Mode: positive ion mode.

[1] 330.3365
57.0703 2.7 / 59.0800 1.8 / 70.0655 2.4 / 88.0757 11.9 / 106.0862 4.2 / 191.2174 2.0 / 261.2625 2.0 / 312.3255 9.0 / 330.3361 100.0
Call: Ion formula C20H44NO2+; adduct and structure open. (p = 1.00). Eluted at 6.3 min.

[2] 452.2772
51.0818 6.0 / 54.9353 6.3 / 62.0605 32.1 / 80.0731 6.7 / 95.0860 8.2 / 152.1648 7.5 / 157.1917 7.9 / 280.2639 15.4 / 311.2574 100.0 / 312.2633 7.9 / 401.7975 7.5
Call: Fragments are those of a lysophosphatidylethanolamine. Mass fits LPE 16:1, C21H42NO7P, as [M+H]+. The chain is known only by its carbons and double bonds. Eluted at 5.8 min.

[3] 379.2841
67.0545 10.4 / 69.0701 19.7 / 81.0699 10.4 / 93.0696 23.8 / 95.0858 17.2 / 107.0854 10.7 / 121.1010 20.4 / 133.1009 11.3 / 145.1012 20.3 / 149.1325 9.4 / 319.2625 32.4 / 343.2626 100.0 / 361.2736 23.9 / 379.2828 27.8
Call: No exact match. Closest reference: cholic acid, CC(CCC(=O)O)C1CCC2C3C(O)CC4CC(O)CCC4(C)C3CC(O)C12C ([M+H-H2O]+ 391.2843), shifted by -12.0000 (-C). 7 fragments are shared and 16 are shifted. That gives C23H39O4+. The link is tentative. Eluted at 8.2 min.

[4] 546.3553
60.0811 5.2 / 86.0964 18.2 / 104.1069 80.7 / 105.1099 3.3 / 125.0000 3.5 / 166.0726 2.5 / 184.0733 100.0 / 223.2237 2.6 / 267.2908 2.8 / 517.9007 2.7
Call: Level 3: LPC 20:3 | C28H52NO7P | [M+H]+. Eluted at 6.2 min.

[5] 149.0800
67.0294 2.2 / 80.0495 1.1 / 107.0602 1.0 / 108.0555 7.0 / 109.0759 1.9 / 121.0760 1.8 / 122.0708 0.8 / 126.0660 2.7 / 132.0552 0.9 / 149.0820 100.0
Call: Ion formula C7H9N4+; adduct and structure open. (p = 0.92). Eluted at 11.7 min.

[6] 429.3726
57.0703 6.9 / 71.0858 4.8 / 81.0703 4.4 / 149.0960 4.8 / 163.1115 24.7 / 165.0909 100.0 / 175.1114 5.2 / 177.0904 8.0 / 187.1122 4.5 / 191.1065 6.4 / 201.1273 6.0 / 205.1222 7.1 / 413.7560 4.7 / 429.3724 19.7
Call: Ion formula C29H49O2+; adduct and structure open. Class: Prenol lipids. (p = 0.98). Eluted at 11.7 min.

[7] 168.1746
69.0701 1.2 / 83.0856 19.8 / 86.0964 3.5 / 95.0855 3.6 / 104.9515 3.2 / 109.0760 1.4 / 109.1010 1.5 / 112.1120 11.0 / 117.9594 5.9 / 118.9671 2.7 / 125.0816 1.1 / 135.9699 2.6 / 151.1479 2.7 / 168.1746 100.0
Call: Ion formula C11H22N+; adduct and structure open. (p = 0.98). Eluted at 8.8 min.

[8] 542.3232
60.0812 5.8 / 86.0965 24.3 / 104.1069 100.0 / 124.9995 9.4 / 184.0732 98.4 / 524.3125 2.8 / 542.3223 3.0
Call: Level 3: LPC 20:5 | C28H48NO7P | [M+H]+. Eluted at 5.7 min.

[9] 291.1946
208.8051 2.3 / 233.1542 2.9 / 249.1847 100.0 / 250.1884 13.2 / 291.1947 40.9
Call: Ion formula C18H27O3+; adduct and structure open. (p = 0.99). Eluted at 6.1 min.

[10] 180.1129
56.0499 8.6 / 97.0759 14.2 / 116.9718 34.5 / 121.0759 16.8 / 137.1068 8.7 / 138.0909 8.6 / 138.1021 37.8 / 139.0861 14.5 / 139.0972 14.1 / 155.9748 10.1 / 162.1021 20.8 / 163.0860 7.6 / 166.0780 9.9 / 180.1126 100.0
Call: Ion formula C9H14N3O+; adduct and structure open. (p = 0.99). Eluted at 11.8 min.

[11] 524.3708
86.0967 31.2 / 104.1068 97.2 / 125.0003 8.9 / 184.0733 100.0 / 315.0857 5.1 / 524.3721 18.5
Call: Level 3: LPC 18:0 | C26H54NO7P | [M+H]+. Eluted at 6.8 min.

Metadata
Species: Homo sapiens
Instrument: Q Exactive
Clinical group: sleep deprivation
Material: blood plasma
Method: C18 positive mode Q Exactive
Extract: methanol-water (4:1)
Sampling clock time: 23:15
Time: Visit1
Dataset: ONR Primary - Human-Plasma
Tags: GNPS, metabolomics, sleep, humans
Repository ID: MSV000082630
